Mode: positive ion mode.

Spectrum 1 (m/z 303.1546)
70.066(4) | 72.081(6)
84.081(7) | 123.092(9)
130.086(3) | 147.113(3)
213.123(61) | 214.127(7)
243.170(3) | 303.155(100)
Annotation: Formula C13H22N2O6 ([M+H]+), rings plus double bonds: 4. No structure assigned. RT = 0.3 min

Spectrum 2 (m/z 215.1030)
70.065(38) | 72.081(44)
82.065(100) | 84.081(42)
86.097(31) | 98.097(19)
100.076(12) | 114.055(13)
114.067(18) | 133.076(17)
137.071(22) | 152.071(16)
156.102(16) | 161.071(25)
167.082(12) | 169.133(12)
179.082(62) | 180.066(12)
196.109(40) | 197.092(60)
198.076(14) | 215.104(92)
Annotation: Ion C9H15N2O4+, likely [M+H]+ of C9H14N2O4; structure open. Estimated probability 0.89. RT = 0.4 min

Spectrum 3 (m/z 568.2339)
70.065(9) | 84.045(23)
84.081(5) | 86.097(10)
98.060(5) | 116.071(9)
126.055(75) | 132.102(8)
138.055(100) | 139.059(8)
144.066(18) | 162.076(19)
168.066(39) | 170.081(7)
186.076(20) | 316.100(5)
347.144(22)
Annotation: Ion C22H38N3O14+, likely [M+H]+ of C22H37N3O14; structure open. Class: Organooxygen compounds. Estimated probability 0.97. RT = 0.4 min.
Ranked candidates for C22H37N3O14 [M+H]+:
- (NAG)(NAM)-A, CC(=O)NC1C(OC2C(CO)OC(O)C(NC(C)=O)C2OC(C)C(=O)NC(C)C(=O)O)OC(CO)C(O)C1O (0.11)
- CC(=O)NC1C(O)OC(CO)C(OC2OC(CO)C(O)C(OC(C)C(=O)NC(C)C(=O)O)C2NC(C)=O)C1O (in silico) (0.05)
- none of these (0.84)

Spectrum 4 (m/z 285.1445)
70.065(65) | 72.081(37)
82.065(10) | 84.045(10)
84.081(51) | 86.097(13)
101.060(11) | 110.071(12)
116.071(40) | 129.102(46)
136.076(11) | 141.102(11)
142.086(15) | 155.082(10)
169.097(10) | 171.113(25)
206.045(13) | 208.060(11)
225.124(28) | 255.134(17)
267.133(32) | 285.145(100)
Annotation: Best ion formula, uncertain: C13H21N2O5+. Estimated probability 0.70. RT = 0.5 min

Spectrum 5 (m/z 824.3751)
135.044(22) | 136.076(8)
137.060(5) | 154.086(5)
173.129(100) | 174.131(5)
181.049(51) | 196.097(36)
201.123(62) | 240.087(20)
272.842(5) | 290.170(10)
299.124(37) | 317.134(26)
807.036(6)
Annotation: Unknown. RT = 0.9 min

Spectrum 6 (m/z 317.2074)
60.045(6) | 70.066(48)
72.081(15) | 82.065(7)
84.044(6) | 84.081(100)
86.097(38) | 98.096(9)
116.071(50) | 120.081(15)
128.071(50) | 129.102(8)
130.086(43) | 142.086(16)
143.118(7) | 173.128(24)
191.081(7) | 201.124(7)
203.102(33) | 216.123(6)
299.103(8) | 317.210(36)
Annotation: Fragments: 128.071 C6H10NO2+, 116.071 C5H10NO2+, 84.081 C5H10N+, 70.066 C4H8N+. Ion C15H29N2O5+, likely [M+H]+ of C15H28N2O5; structure open. Estimated probability 0.84. RT = 1.3 min

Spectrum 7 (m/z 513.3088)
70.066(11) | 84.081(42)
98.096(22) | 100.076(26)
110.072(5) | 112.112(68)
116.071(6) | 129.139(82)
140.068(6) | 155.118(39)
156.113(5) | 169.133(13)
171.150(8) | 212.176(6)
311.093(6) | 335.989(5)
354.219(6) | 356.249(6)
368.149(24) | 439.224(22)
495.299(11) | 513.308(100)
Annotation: Peaks explained: 129.139 C7H17N2+, 112.112 C7H14N+. Formula only (level 4): C26H37FN8O2, [M+H]+. RT = 1.3 min

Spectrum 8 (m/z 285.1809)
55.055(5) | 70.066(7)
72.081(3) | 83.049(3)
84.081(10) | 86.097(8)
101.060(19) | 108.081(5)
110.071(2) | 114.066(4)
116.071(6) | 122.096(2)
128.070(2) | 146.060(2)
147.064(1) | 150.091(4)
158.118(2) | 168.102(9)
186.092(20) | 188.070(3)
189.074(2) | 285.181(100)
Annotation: Best ion formula, uncertain: C14H25N2O4+. Estimated probability 0.59. RT = 1.9 min

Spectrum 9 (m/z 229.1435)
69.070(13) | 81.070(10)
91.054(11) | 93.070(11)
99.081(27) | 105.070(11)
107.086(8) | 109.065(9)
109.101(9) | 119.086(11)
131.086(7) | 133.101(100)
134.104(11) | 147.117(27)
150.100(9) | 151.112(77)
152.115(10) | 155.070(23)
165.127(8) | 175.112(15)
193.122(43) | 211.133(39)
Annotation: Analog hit: 12-hydroxyjasmonic acid | O=C(O)CC1CCC(=O)C1CC=CCCO | [M+H]+ | delta +2.0157 | +H2. Ion C12H21O4+, neutral C12H20O4. The formula is firmer than the structure. RT = 2.3 min

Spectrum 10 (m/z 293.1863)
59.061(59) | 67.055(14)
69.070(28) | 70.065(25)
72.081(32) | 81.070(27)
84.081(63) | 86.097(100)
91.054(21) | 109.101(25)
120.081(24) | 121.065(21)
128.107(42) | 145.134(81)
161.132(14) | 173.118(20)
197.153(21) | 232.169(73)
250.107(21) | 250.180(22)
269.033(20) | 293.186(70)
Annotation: Peaks explained: 232.169 C15H22NO+, 145.134 C7H17N2O+, 128.107 C7H14NO+, 86.097 C5H12N+, 84.081 C5H10N+, 59.061 C2H7N2+. Best ion formula, uncertain: C16H25N2O3+. Estimated probability 0.53. RT = 2.4 min

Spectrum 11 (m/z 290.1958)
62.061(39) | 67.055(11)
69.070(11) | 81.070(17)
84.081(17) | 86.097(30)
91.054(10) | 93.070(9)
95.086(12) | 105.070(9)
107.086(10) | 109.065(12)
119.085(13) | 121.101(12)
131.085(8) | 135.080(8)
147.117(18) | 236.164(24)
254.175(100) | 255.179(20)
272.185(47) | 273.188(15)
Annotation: Fragment formulas: 272.185 C14H26NO4+, 254.175 C14H24NO3+, 62.061 C2H8NO+. Ion C14H28NO5+, likely [M+H]+ of C14H27NO5; structure open. Estimated probability 0.95. RT = 2.5 min

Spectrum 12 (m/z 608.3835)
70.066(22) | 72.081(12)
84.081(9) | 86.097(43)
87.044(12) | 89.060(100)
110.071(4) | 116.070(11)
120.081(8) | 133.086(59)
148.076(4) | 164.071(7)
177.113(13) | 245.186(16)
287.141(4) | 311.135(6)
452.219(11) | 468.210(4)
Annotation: Ion formula C26H58NO14+; adduct and structure open. Class: Organooxygen compounds. Estimated probability 1.00. RT = 2.6 min

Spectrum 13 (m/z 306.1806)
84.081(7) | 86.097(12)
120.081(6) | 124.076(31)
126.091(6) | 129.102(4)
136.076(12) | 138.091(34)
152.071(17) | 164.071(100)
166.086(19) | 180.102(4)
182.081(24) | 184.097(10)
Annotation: Ion C16H24N3O3+; neutral C16H23N3O3, RDBE 7; structure open. RT = 2.6 min

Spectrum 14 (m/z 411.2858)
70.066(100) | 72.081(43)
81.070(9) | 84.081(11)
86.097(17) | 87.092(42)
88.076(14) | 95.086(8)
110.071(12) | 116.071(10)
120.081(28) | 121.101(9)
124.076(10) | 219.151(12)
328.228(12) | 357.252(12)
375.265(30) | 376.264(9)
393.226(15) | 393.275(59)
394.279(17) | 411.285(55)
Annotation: Fragment formulas: 393.275 C22H37N2O4+, 375.265 C22H35N2O3+, 120.081 C8H10N+, 87.092 C4H11N2+, 72.081 C4H10N+, 70.066 C4H8N+. Ion C22H39N2O5+, likely [M+H]+ of C22H38N2O5; structure open. Estimated probability 0.81. RT = 2.8 min

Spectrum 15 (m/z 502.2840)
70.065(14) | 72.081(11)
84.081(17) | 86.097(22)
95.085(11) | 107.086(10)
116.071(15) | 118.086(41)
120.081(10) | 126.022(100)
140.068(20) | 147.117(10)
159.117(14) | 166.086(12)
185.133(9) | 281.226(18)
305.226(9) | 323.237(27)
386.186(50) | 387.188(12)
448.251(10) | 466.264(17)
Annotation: Peaks explained: 466.264 C25H40NO5S+, 323.237 C23H31O+, 126.022 C2H8NO3S+, 118.086 C5H12NO2+, 86.097 C5H12N+, 84.081 C5H10N+. Ion C25H44NO7S+, likely [M+H]+ of C25H43NO7S; structure open. Estimated probability 0.91. RT = 2.8 min.
Ranked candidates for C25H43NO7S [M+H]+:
- CC(CC(=O)NCCS(=O)(=O)O)C1CCC2C3C(O)C(O)C4CC(O)CCC4(C)C3CCC12C (in silico) (0.13)
- CC(CC(=O)NCCS(=O)(=O)O)C1CCC2C3C(O)CC4CC(O)CCC4(C)C3CC(O)C12C (0.06)
- CC12CCC(O)CC1CC(O)C1C2CCC2(C)C(C(CO)CC(=O)NCCS(=O)(=O)O)CCC12 (in silico) (0.03)
- none of these (0.78)

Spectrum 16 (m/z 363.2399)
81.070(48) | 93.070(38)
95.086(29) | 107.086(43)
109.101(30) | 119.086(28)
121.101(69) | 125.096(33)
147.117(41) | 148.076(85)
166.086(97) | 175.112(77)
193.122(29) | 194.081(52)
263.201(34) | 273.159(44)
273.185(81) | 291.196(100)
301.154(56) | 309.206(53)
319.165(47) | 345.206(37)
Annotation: Ion C18H35O7+, likely [M+H]+ of C18H34O7; structure open. Estimated probability 0.94. RT = 3.1 min

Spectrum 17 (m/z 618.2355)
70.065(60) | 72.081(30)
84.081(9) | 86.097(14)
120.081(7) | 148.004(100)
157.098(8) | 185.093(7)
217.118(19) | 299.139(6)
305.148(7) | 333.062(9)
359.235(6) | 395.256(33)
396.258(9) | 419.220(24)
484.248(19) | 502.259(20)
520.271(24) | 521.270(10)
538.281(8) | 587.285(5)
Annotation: Ion C26H45NNaO10S2+, likely [M+Na]+ of C26H45NO10S2; structure open. Estimated probability 0.95. RT = 3.1 min

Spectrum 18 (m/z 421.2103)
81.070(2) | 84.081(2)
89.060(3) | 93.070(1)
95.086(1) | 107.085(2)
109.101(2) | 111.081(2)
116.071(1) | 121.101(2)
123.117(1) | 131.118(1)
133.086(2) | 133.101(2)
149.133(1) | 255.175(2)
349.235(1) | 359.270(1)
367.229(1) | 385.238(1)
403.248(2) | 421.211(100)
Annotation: Ion C23H30N2NaO4+, likely [M+Na]+ of C23H30N2O4; structure open. This ion alone may not settle the call. Estimated probability 0.92. RT = 3.2 min

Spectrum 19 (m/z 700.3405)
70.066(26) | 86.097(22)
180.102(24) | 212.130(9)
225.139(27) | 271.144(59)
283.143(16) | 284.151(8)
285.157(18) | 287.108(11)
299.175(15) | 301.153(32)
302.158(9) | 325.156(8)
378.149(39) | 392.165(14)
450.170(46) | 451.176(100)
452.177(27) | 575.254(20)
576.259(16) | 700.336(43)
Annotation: C38H44F2N7O4+ fits the precursor and fragments; [M+H]+ of C38H43F2N7O4. Structure not assigned. RT = 3.2 min

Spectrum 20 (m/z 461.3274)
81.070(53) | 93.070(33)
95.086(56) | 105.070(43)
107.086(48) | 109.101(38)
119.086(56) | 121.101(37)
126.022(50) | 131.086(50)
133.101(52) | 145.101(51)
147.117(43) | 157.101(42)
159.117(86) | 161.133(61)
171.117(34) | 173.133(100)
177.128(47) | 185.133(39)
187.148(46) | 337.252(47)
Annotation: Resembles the [M+H]+ spectrum of 3a,7k-chenodeoxy-cholic-acid (CC(CCC(=O)O)C1CCC2C3C(=O)CC4CC(O)CCC4(C)C3CCC12C, m/z 391.2843); the precursor differs by +C4H6O. That gives C28H44O5 ([M+H]+). The link is tentative. RT = 3.6 min

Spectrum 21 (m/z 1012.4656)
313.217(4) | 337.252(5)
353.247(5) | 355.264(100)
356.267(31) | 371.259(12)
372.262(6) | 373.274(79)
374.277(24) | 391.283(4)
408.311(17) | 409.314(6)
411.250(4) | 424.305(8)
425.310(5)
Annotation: No annotation. RT = 3.6 min

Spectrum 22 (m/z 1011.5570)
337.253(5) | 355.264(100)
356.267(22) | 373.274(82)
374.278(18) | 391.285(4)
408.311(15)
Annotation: No confident match or formula. RT = 3.7 min

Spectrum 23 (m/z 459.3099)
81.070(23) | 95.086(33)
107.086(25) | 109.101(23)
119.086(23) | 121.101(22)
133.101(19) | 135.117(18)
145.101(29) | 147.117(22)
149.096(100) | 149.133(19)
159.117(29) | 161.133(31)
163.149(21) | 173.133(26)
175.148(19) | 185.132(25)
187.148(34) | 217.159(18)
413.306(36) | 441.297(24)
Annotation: Peaks explained: 413.306 C27H41O3+, 187.148 C14H19+, 149.096 C10H13O+. Ion C28H43O5+, likely [M+H]+ of C28H42O5; structure open. Estimated probability 0.75. RT = 4.0 min

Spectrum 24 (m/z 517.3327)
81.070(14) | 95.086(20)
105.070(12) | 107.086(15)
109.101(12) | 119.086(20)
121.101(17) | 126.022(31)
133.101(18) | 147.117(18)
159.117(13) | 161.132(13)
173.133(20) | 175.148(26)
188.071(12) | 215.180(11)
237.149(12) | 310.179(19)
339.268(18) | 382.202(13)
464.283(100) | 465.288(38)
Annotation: Fragments: 464.283 C26H42NO4S+, 126.022 C2H8NO3S+. Best ion formula, uncertain: C26H49N2O6S+. Class: Steroids and steroid derivatives. Estimated probability 0.77. RT = 4.0 min

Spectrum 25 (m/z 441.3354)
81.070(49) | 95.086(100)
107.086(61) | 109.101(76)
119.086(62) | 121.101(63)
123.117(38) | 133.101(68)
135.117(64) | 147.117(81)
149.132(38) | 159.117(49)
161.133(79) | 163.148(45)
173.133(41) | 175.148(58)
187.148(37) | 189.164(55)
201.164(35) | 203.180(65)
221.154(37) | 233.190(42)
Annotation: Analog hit: Beta-Boswellic acid | CC1CCC2(C)CCC3(C)C(=CCC4C5(C)CCC(O)C(C)(C(=O)O)C5CCC43C)C2C1C | [M+H-H2O]+ | delta +1.9793 | +O -CH2. Ion formula C29H45O3+. The link is tentative. RT = 4.7 min

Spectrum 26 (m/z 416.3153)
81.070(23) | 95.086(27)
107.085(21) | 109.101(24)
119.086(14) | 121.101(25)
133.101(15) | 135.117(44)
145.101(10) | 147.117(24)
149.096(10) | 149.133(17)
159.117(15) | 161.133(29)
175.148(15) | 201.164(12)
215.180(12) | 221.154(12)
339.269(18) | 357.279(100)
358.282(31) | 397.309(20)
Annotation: Fragment formulas: 357.279 C24H37O2+, 135.117 C10H15+. Ion formula C26H42NO3+; adduct and structure open. Class: Steroids and steroid derivatives. Estimated probability 0.96. RT = 4.7 min

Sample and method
Organism or sample type: Mus musculus
Mass spectrometer: Q Exactive
Study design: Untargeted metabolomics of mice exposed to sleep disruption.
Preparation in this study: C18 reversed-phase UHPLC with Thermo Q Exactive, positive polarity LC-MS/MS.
Sample: method: C18 reversed-phase UHPLC, positive mode, Q Exactive; treatment: sleep disruption (group not specified); strain: C57BL/6N
Project: ONR MouseStudy
